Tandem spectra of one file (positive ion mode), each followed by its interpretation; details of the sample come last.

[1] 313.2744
57.034:14 C3H5O+
57.071:39 C4H9+
67.055:9 C5H7+
69.071:13 C5H9+
71.086:34 C5H11+
81.071:16 C6H9+
83.086:12 C6H11+
85.102:21 C6H13+
91.931:4
95.086:25 C7H11+
97.102:6 C7H13+
109.102:10 C8H13+
123.117:5 C9H15+
313.275:100 C19H37O3+ precursor
-> Composition C19H37O3+; not identified further. Estimated probability 1.00. RT = 5.2 min

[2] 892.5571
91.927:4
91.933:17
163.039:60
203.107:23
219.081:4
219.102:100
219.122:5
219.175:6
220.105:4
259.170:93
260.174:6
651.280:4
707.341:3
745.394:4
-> Not annotated. RT = 5.0 min

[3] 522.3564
59.061:55
60.082:8 C3H10N+
86.097:27 C5H12N+
88.113:3
102.129:3
104.108:73 C5H14NO+
125.000:11 C2H6O4P+
184.074:100 C5H15NO4P+
185.078:3
504.346:5 C26H51NO6P+
522.357:44 C26H53NO7P+ precursor
-> lysophosphatidylcholine; LPC 18:1; C26H52NO7P; [M+H]+. RT = 4.3 min

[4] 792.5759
60.082:3
86.097:16 C5H12N+
102.128:3
104.108:3
125.000:10 C2H6O4P+
140.069:6
184.074:100 C5H15NO4P+
185.077:3
756.555:5 C42H79NO8P+
774.565:9 C42H81NO9P+
775.570:3
-> Lipid PC 34:1;O2 (C42H82NO10P, [M+H]+); chains and positions are not fixed. Estimated probability 0.94. RT = 5.2 min

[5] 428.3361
57.071:22 C4H9+
59.061:86
71.086:36 C5H11+
85.102:33 C6H13+
89.061:46
91.930:13
93.070:13 C7H9+
111.045:4 C6H7O2+
121.065:55 C8H9O+
133.086:19
165.091:33 C10H13O2+
271.154:100 C14H23O5+
272.158:12
411.311:22 C24H43O5+
-> Ion C24H46NO5+, likely [M+NH4]+ of C24H42O5; structure open. Estimated probability 0.97. RT = 3.9 min

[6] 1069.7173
86.097:18 C5H12N+
104.108:100 C5H14NO+
146.982:18 C2H5NaO4P+
184.075:3
341.305:8 C21H41O3+
487.281:68
488.285:10
546.355:50
547.358:8
1069.720:43 C52H108N2NaO14P2+ precursor
-> Composition C52H108N2NaO14P2+; not identified further. Estimated probability 0.99. RT = 4.9 min

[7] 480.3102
57.034:5 C3H5O+
59.061:7
67.055:7 C5H7+
69.071:14 C5H9+
71.086:5 C5H11+
81.071:11 C6H9+
83.086:13 C6H11+
95.086:10 C7H11+
97.102:8 C7H13+
121.102:6 C9H13+
225.044:5
299.062:8
339.290:100 C21H39O3+
340.294:18
-> LPE 18:1, C23H46NO7P, [M+H]+; lysophosphatidylethanolamine by its class-specific fragments. RT = 3.9 min

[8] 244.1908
55.055:26 C4H7+
67.055:20 C5H7+
69.071:52 C5H9+
81.071:58 C6H9+
83.086:88 C6H11+
93.071:17 C7H9+
95.086:32 C7H11+
97.066:16 C6H9O+
97.102:75 C7H13+
107.086:34 C8H11+
111.081:19 C7H11O+
121.102:39 C9H13+
163.148:100 C12H19+
181.159:76 C12H21O+
-> Composition C13H26NO3+; not identified further. Estimated probability 1.00. RT = 5.5 min

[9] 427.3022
57.071:3 C4H9+
59.061:4
71.086:3 C5H11+
74.097:1
85.029:14 C4H5O2+
85.102:3 C6H13+
88.113:4
91.930:3
101.060:3 C5H9O2+
111.045:3 C6H7O2+
129.055:3 C6H9O3+
147.066:3 C6H11O4+
324.328:3
427.304:100 C22H44NaO6+ precursor
-> Ion C22H44NaO6+, likely [M+Na]+ of C22H44O6; structure open. Likely class: Glycerolipids. Another ion of the same compound would help confirm this. Estimated probability 0.91. RT = 4.9 min

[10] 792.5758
59.061:2
60.082:4 C3H10N+
86.097:18 C5H12N+
102.128:19 C6H16N+
103.132:4
104.108:2
125.000:10 C2H6O4P+
184.074:100 C5H15NO4P+
185.077:3
250.179:2
756.557:6 C42H79NO8P+
774.566:6 C42H81NO9P+
775.568:2
792.583:3 C42H83NO10P+ precursor
-> Lipid PC 34:1;O2 (C42H82NO10P, [M+H]+); chains and positions are not fixed. Estimated probability 0.94. RT = 5.6 min

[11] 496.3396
57.071:16 C4H9+
59.061:12
71.086:20 C5H11+
85.102:15 C6H13+
86.097:24 C5H12N+
89.060:73
104.108:79 C5H14NO+
125.000:12 C2H6O4P+
129.055:9 C6H9O3+
133.086:37
177.113:11
184.074:100 C5H15NO4P+
283.176:55
496.341:46 C24H51NO7P+ precursor
-> [M+H]+ of LPC 16:0, C24H50NO7P (rule-based lipid annotation). RT = 4.8 min

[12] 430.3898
57.071:5 C4H9+
59.061:2
69.071:2
71.086:6 C5H11+
81.071:2
83.086:2
85.102:3
95.086:3
297.279:3
311.295:100 C20H39O2+
312.298:16
430.390:48 C25H52NO4+ precursor
-> Composition C25H52NO4+; not identified further. Estimated probability 0.93. RT = 5.0 min.
Ranked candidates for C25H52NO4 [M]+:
36% bis(2-hydroxyethyl)-methyl-(2-octadecanoyloxyethyl)azanium, CCCCCCCCCCCCCCCCCC(=O)OCC[N+](C)(CCO)CCO
64% other

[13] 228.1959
67.055:35 C5H7+
69.071:20 C5H9+
81.071:43 C6H9+
83.086:39 C6H11+
93.071:11 C7H9+
95.086:100 C7H11+
97.102:23 C7H13+
109.102:60 C8H13+
111.081:9 C7H11O+
119.086:13 C9H11+
133.102:15 C10H13+
175.149:46 C13H19+
193.159:18 C13H21O+
210.186:14 C13H24NO+
-> Composition C13H26NO2+; not identified further. Estimated probability 1.00. RT = 5.5 min

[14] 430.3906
59.061:20
71.086:12 C5H11+
81.071:12 C6H9+
83.086:8 C6H11+
85.065:8 C5H9O+
90.977:8
91.931:14
95.086:9 C7H11+
98.097:32 C6H12N+
116.107:9 C6H14NO+
156.139:23 C9H18NO+
174.149:70 C9H20NO2+
297.279:29 C19H37O2+
430.390:100 C25H52NO4+ precursor
-> Ion C25H52NO4+, likely [M+H]+ of C25H51NO4; structure open. Estimated probability 0.96. RT = 5.6 min.
Ranked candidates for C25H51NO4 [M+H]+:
19% CCCCCCCCCCCCCCCC(=O)OC(C)CN(CC(C)O)CC(C)O (in silico)
81% other

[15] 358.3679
57.071:3 C4H9+
59.061:2
70.066:6
71.086:3 C5H11+
81.071:2 C6H9+
88.076:10
91.929:9
91.935:3
95.087:2 C7H11+
102.055:2
106.087:7
296.333:2 C20H42N+
340.358:7 C22H46NO+
358.369:100 C22H48NO2+ precursor
-> Composition C22H48NO2+; not identified further. Estimated probability 1.00. RT = 5.0 min

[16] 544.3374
53.919:2
59.061:7
60.082:3
69.071:2
86.097:21 C5H12N+
95.086:3 C7H11+
104.108:100 C5H14NO+
105.111:4
146.982:24 C2H5NaO4P+
184.074:4
339.291:8
485.265:51 C23H43NaO7P+
486.269:9
544.339:53 C26H52NNaO7P+ precursor
-> C26H52NO7P, seen as [M+Na]+: LPC 18:1. RT = 4.0 min

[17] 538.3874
57.071:7 C4H9+
59.061:39
60.082:15 C3H10N+
71.086:14 C5H11+
73.029:19 C3H5O2+
86.097:21 C5H12N+
88.113:7 C5H14N+
89.060:16
95.086:7 C7H11+
104.108:77 C5H14NO+
125.000:14 C2H6O4P+
184.074:100 C5H15NO4P+
493.409:6
538.383:44
-> LPC 19:0, C27H56NO7P, [M+H]+; lysophosphatidylcholine by its class-specific fragments. Branching and the place of the chain on the backbone are not determined. RT = 5.5 min

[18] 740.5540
59.061:27
69.071:3
88.113:12
89.060:19 C4H9O2+
95.086:6 C7H11+
102.128:33
103.132:5
104.108:4
133.086:8 C6H13O3+
177.112:5 C8H17O4+
309.279:100 C20H37O2+
310.283:9
723.527:4
740.549:5 C38H78NO12+ precursor
-> Composition C38H78NO12+; not identified further. Likely class: Fatty Acyls. Estimated probability 0.98. RT = 5.1 min

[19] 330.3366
57.071:3 C4H9+
59.061:3
70.066:4
71.086:7 C5H11+
88.076:10
91.934:7
98.985:2
102.092:2
106.087:7
145.962:2
231.060:2
303.097:2
312.327:3 C20H42NO+
330.337:100 C20H44NO2+ precursor
-> Composition C20H44NO2+; not identified further. Estimated probability 1.00. RT = 3.8 min

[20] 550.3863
59.061:23
60.082:8 C3H10N+
81.070:2
86.097:32 C5H12N+
88.113:4
91.930:14
102.128:3
104.108:82 C5H14NO+
105.111:6
125.000:10 C2H6O4P+
184.074:100 C5H15NO4P+
185.078:3
532.380:3
550.389:41 C28H57NO7P+ precursor
-> Fragments are those of a lysophosphatidylcholine. Mass fits LPC 20:1, C28H56NO7P, as [M+H]+. RT = 5.0 min

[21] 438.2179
59.061:16
71.086:12 C5H11+
88.113:23
89.060:100
91.933:10
102.128:96
133.086:41
239.150:21
315.128:97
316.133:10
359.155:15 C19H29Cl2O2+
421.192:69 C21H35Cl2O4+
421.352:14
422.194:10
-> Composition C21H38Cl2NO4+; not identified further. Likely class: Benzene and substituted derivatives. Estimated probability 0.91. RT = 4.3 min

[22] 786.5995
67.930:2
86.097:14 C5H12N+
91.933:13
125.000:8 C2H6O4P+
184.074:100 C5H15NO4P+
185.077:4
786.595:9
-> Lipid: PC 36:2 (C44H84NO8P, [M+H]+). RT = 4.2 min

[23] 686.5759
59.061:26
73.048:44
91.058:58
91.929:25
101.041:68
147.081:100 C10H11O+
148.084:21
157.067:44
167.056:21
361.026:26
413.308:92 C27H41O3+
431.091:33
522.255:20
651.534:36 C43H71O4+
-> Lipid: DG 16:0_24:6 (C43H72O5, [M+NH4]+). RT = 5.3 min

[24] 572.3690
59.061:11
86.097:25 C5H12N+
88.113:6 C5H14N+
91.932:6
104.108:27 C5H14NO+
125.000:10 C2H6O4P+
184.074:100 C5H15NO4P+
185.076:2
572.373:21 C30H55NO7P+ precursor
-> Fragments are those of a lysophosphatidylcholine. Mass fits LPC 22:4, C30H54NO7P, as [M+H]+. RT = 3.9 min

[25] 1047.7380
86.097:21 C5H12N+
104.108:73 C5H14NO+
125.000:12 C2H6O4P+
184.074:100 C5H15NO4P+
506.361:7 C26H53NO6P+
507.363:2
524.373:40
525.375:7
691.314:4
1047.739:37 C52H109N2O14P2+ precursor
-> Composition C52H109N2O14P2+; not identified further. Estimated probability 0.99. RT = 4.9 min

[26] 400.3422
59.061:5
60.082:9 C3H10N+
71.086:3
81.071:3
85.029:100 C4H5O2+
86.032:3
91.931:5
144.102:3
341.269:4
383.315:3
400.343:53 C23H46NO4+ precursor
-> Composition C23H46NO4+; not identified further. Estimated probability 1.00. RT = 4.0 min

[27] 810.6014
59.061:9
85.979:5
86.097:22 C5H12N+
91.929:29
91.935:14
184.074:100 C5H15NO4P+
191.054:5
263.858:7
484.720:7
484.800:6
643.054:6
781.848:6
-> Fragments are those of a phosphatidylcholine. Mass fits PC 38:4, C46H84NO8P, as [M+H]+. RT = 4.2 min

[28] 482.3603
57.071:3 C4H9+
60.082:7 C3H10N+
71.086:4 C5H11+
85.102:4 C6H13+
86.097:17 C5H12N+
89.061:31
104.108:100 C5H14NO+
125.000:10 C2H6O4P+
133.086:15
177.113:4
184.074:17 C5H15NO4P+
283.176:20
315.128:4
482.361:34 C24H53NO6P+ precursor
-> [M+H]+ of C24H52NO6P. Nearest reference: LPC O-16:0; the fit is partial. RT = 4.4 min

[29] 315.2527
67.055:9 C5H7+
69.071:21 C5H9+
81.071:21 C6H9+
93.071:17 C7H9+
95.086:12 C7H11+
97.066:10 C6H9O+
97.102:15 C7H13+
111.117:11 C8H15+
121.102:56 C9H13+
139.112:79 C9H15O+
149.097:11 C10H13O+
185.118:15 C10H17O3+
203.128:100 C10H19O4+
259.191:42 C14H27O4+ (*OC(=O)CCCCCCCCC(=O)OCCCC)
-> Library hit: Dibutyl sebacate; C18H34O4; [M+H]+; CCCCOC(=O)CCCCCCCCC(=O)OCCCC. RT = 4.5 min

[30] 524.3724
60.082:8 C3H10N+
86.097:29 C5H12N+
104.108:85 C5H14NO+
105.111:3
125.000:14 C2H6O4P+
184.074:100 C5H15NO4P+
185.078:3
506.362:7 C26H53NO6P+
507.365:2
524.373:48 C26H55NO7P+ precursor
-> Level 3: LPC 18:0 | C26H54NO7P | [M+H]+. RT = 5.2 min

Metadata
Organism: Homo sapiens
Acquired on: Q-Exactive
Preparation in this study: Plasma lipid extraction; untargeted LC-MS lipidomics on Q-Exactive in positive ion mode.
Material: plasma
Method: positive mode LC-MS, Q-Exactive
Clinical group: early-stage lung cancer
Title: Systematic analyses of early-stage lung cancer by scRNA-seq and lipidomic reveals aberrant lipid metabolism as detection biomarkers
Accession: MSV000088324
